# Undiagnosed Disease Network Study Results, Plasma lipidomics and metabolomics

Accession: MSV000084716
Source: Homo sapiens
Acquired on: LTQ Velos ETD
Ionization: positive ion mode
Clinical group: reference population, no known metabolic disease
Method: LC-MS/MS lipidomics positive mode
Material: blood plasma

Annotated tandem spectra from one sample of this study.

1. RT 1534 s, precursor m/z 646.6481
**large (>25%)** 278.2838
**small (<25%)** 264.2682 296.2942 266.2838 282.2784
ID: The ion is C43H84NO2+. Likely class: Sphingolipids. (p = 0.99).
Peaks:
  m/z 296.2942 C19H38NO+
  m/z 282.2784 C18H36NO+
  m/z 278.2838 C19H36N+
  m/z 266.2838 C18H36N+
  m/z 264.2682 C18H34N+

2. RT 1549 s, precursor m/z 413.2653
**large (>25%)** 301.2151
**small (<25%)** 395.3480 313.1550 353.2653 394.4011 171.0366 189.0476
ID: Tentative composition C24H38NaO4+. (p = 0.90).
Peaks:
  m/z 301.2151 C20H29O2+

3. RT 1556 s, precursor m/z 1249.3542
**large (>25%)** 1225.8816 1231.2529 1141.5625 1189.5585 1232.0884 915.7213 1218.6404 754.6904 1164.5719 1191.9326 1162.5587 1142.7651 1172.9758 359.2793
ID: Unassigned.

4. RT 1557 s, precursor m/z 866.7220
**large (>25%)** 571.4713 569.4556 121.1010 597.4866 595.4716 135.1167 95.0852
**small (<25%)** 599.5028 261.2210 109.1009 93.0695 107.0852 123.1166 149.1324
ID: [M+NH4]+ of TG 52:7, C55H92O6 (rule-based lipid annotation).
Peaks:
  m/z 599.5028 C39H67O4+
  m/z 597.4866 C39H65O4+
  m/z 595.4716 C39H63O4+
  m/z 571.4713 C37H63O4+
  m/z 569.4556 C37H61O4+
  m/z 261.2210 C18H29O+
  m/z 149.1324 C11H17+
  m/z 135.1167 C10H15+
  m/z 123.1166 C9H15+
  m/z 121.1010 C9H13+
  m/z 109.1009 C8H13+
  m/z 107.0852 C8H11+
  m/z 95.0852 C7H11+
  m/z 93.0695 C7H9+

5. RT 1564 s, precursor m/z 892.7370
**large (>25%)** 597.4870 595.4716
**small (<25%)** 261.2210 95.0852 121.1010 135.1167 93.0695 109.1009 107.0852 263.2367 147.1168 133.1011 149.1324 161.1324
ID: Level 3: TG 54:8 | C57H94O6 | [M+NH4]+.
Peaks:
  m/z 597.4870 C39H65O4+
  m/z 595.4716 C39H63O4+
  m/z 263.2367 C18H31O+
  m/z 261.2210 C18H29O+
  m/z 161.1324 C12H17+
  m/z 149.1324 C11H17+
  m/z 147.1168 C11H15+
  m/z 135.1167 C10H15+
  m/z 133.1011 C10H13+
  m/z 121.1010 C9H13+
  m/z 109.1009 C8H13+
  m/z 107.0852 C8H11+
  m/z 95.0852 C7H11+
  m/z 93.0695 C7H9+
